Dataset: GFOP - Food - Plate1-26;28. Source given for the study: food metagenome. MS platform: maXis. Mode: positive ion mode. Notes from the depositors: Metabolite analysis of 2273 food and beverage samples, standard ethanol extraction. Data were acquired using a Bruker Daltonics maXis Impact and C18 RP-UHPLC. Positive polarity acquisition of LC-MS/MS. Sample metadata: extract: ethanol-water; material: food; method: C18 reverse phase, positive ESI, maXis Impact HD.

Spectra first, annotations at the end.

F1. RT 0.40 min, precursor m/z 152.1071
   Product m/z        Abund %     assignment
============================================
       77.0385             15 C6H5+ phenyl
       78.0472              1
       91.0546             43 C7H7+ benzyl/tropylium
       92.0582              3
       93.0704             19 C7H9+ (C2H5NO lost)
       94.0432              2
       94.0703              1
       95.0494             31 C6H7O+ (piece *c1ccc(O)cc1)
       96.0520              4
       98.9732              1
      102.0471              3
      103.0540             73 C8H7+ (CH7NO lost)
      104.0582              6
      105.0446             58
      106.0491              3
      107.0481              8
      108.0542              2
      117.0564              2
      118.0655              2 C8H8N+ (CH6O lost)
      119.0491              2
      120.0571              2
      121.0646            100 C8H9O+ (CH5N lost)
      122.0681             11
      134.0590              8
      135.0681              8
      136.0681              1
F2. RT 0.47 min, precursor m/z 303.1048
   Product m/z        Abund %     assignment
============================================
       98.9756              3
      101.0600              3
      141.0519            100 C5H10NaO3+ (C6H10O5 lost)
      142.0561              4
      149.0270              3
      158.9983              4
      161.0267              3
      170.0717              3
      177.0063              4
      185.0418             33 C6H10NaO5+ (C5H10O3 lost)
      191.0260              4
      219.0216              3
      237.0313              4
      279.0742              5
      303.1061             99    precursor
F3. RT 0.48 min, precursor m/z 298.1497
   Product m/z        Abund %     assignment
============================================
       73.0650              5       C4H9O+
       81.0338              2
       83.0505              7
       85.0287             14      C4H5O2+
       97.0285             18      C5H5O2+
       98.9765              2
      101.0596            100 C5H9O2+ (C6H15NO6 lost)
      102.0633              4
      107.0491              2
      109.0288              6 C6H5O2+ (C5H19NO6 lost)
      116.9899              2
      119.0702             10 C5H11O3+ (C6H13NO5 lost)
      120.0460              2
      127.0395             19 C6H7O3+ (C5H17NO5 lost)
      128.0417              2
      136.0791              3
      136.0968              2
      139.0402              2
      145.0492             19 C6H9O4+ (C5H15NO4 lost)
      149.0460              4
      152.0578              5
      153.0548              2
      158.9962              5
      166.0723             52
      167.0736              2
      173.0092              2
      177.0076              2
      178.0510              3
      189.0546              2
      191.0233              5
      193.0385              2
      201.0094              2
      201.0757              4
      209.0369              3
      237.0288              4
      245.1017              3
F4. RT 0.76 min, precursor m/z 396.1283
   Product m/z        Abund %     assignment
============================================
      116.0692              2
      137.0968              2
      171.0846              2
      175.0624              4
      188.0680              2
      189.0773              8
      190.0873              5
      232.0288              3
      232.0982             60
      233.1010             10
      234.0766            100 C12H12NO4+ (C6H10O5 lost)
      234.1117              8 C13H16NO3+ (C5H6O6 lost)
      235.0816             14
      337.0822              3
      394.1443              3
      396.1270              4    precursor
F5. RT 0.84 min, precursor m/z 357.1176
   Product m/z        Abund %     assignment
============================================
       99.0420              4
      119.0540              3
      127.0357              3
      138.0314              3
      147.0422             18
      153.0545            100      C8H9O3+
      154.0586             11
      167.0693              4 C9H11O3+ (C7H10O6 lost)
      193.0466              4
      195.0645             34 C10H11O4+ (C6H10O5 lost)
      199.0600              3
      357.1178              4    precursor
F6. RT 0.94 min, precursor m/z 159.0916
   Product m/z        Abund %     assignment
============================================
       89.0389              4 C7H5+ (C3H6N2 lost)
       91.0535              4 C7H7+ (C3H4N2 lost)
      103.0542              5 C8H7+ (C2H4N2 lost)
      104.0504              4
      105.0437              3
      105.0689              6 C8H9+ (C2H2N2 lost)
      115.0546             65 C9H7+ (CH4N2 lost)
      116.0505             13
      117.0573             91      C8H7N+•
      118.0624             11
      130.0353              3
      130.0656            100 C9H8N+ (CH3N lost)
      131.0707             16
      132.0444              3
      132.0809             82 C9H10N+ (HCN lost)
      133.0852              6
      140.0495             10
      141.0539              4
      142.0649             30 C10H8N+ (NH3 lost)
      143.0705             12
      157.0750              5
      159.0904             18    precursor
F7. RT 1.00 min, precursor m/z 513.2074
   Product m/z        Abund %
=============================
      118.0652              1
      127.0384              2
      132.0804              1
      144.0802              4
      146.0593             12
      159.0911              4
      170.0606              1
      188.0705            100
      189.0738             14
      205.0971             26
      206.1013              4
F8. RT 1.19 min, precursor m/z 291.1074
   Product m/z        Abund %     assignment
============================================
       69.0342             18       C4H5O+
       71.0499              9       C4H7O+
       81.0344             49       C5H5O+
       83.0455              8
       85.0281             53      C4H5O2+
       87.0087             26
       97.0288             13 C5H5O2+ (C7H14O6 lost)
       99.0444             44 C5H7O2+ (C7H12O6 lost)
      109.0279             78 C6H5O2+ (C6H14O6 lost)
      116.9853              9
      127.0387            100 C6H7O3+ (C6H12O5 lost)
      128.0409              6
      129.0192             17 C5H5O4+ (C7H14O4 lost)
      145.0486             14 C6H9O4+ (C6H10O4 lost)
      147.0299              5
      153.0168             15
      158.9922              6 C5H3O6+ (C7H16O2 lost)
      195.0313              6
      213.0412             14
      231.0508             10 C9H11O7+ (C3H8O lost)
F9. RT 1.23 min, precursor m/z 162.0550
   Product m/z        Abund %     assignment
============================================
       89.0388             14 C7H5+ (C2H3NO2 lost)
       91.0529              1
       92.0483              2
       94.0653              4
      105.0444              1
      116.0499             38 C8H6N+ (CH2O2 lost)
      117.0310              1
      117.0532              2
      120.0450              6 C7H6NO+ (C2H2O lost)
      129.0425              1
      134.0597              4 C8H8NO+ (CO lost)
      144.0444             17 C9H6NO+ (H2O lost)
      145.0475              2
      154.0421              1
      162.0548            100    precursor
F10. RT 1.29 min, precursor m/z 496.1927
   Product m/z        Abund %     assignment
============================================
      110.0714             38      C5H8N3+
      111.0700              3
      137.0586             10    C6H7N3O+•
      156.0758            100   C6H10N3O2+
      157.0789              8
      162.0513              3
      177.0587              4
      211.0945              2
      272.1342              3
      315.1062              2
      316.1313             14   C18H20O5+•
      317.1330              2
      331.1400              4
      334.1410             20   C18H22O6+•
      335.1376              3
      493.1863              3
      494.1897              2
F11. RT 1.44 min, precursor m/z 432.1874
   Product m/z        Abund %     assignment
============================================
       72.0810              5      C4H10N+
      106.0651              9       C7H8N+
      108.0836              7
      127.0319              6
      134.0588             15
      136.0730              8
      145.0487              5      C6H9O4+
      151.0390              8      C8H7O3+
      152.0705            100    C8H10NO2+
      153.0727             11
      170.0820             35    C8H12NO3+
      171.0852              8
      177.0076              5
      179.0700              6    C10H11O3+
      201.0765              6     C9H13O5+
      250.1448              8
      267.1725             13
      314.1252              9
      329.0883              7
      414.1771             24
      432.1859             34    precursor
F12. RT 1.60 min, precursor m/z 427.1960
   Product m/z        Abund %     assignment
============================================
      111.0441              4
      119.0859              7       C9H11+
      133.0980              5
      135.0799             18      C9H11O+
      137.0938              6
      147.0806              9     C10H11O+
      147.1158              5      C11H15+
      149.0977              5
      159.0809             12     C11H11O+
      159.1162              8      C12H15+
      160.0865              5
      161.0971             12
      165.0892              8
      172.0904              6
      173.0965              8     C12H13O+
      173.1349              7
      175.0764             25
      175.1117             14     C12H15O+
      187.1117             21     C13H15O+
      188.1160              4
      189.0943              8
      193.0861              8
      199.1121              5
      201.1278             14     C14H17O+
      203.1054             22
      205.1176              5
      211.1116              7     C15H15O+
      217.1218              9
      219.1371              4
      229.1217             19 C15H17O2+ (C6H14O7 lost)
      235.1320              7
      247.1340             27
      248.1344              5
      265.1441            100 C15H21O4+ (C6H10O5 lost)
      266.1447             18
      425.1804              4

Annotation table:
F1 (152.1071): [M+H]+, C9H13NO, CNCCc1ccc(O)cc1, N-Methyltyramine [level 2]. Class: Benzenoids / Benzene and substituted derivatives.
F2 (303.1048): Likely formula C11H20O8 ([M+Na]+, ion C11H20NaO8+). This ion alone may not settle the call.
F3 (298.1497): Likely formula C11H20O8 ([M+NH4]+, ion C11H24NO8+).
F4 (396.1283): Likely formula C18H21NO9 ([M+H]+, ion C18H22NO9+).
F5 (357.1176): The ion is C16H21O9+.
F6 (159.0916): The ion is C10H11N2+. Likely class: Indoles and derivatives.
F7 (513.2074): Unknown.
F8 (291.1074): The ion is C12H19O8+. Likely class: Organooxygen compounds.
Chance of each structure for C12H20O9 [M+H-H2O]+: CC(C)OC1OC(COC(=O)CC(=O)O)C(O)C(O)C1O (in silico) (0.18); not listed (0.82)
F9 (162.0550): Likely formula C9H7NO2 ([M+H]+, ion C9H8NO2+). Likely class: Quinolines and derivatives.
F10 (496.1927): Likely formula C22H29N3O10 ([M+H]+, ion C22H30N3O10+). Likely class: Carboxylic acids and derivatives.
Chance of each structure for C22H29N3O10 [M+H]+: COc1ccc(CCC(=O)NC(Cc2cnc[nH]2)C(=O)O)c(OC2OC(CO)C(O)C(O)C2O)c1 (in silico) (0.13); COc1cc(CCC(=O)NC(Cc2cnc[nH]2)C(=O)O)ccc1OC1OC(CO)C(O)C(O)C1O (in silico) (0.06); not listed (0.81)
F11 (432.1874): Likely formula C19H29NO10 ([M+H]+, ion C19H30NO10+).
F12 (427.1960): Level 3: related to the [M+H]+ ion of a known compound, CC1=C2CC(O)(C(C)(C)O)C(OC3OC(CO)C(O)C(O)C3O)CC(C)C2CC1=O, with -H4 (-4.0313 Da). That gives C21H30O9 ([M+H]+). The link is tentative.
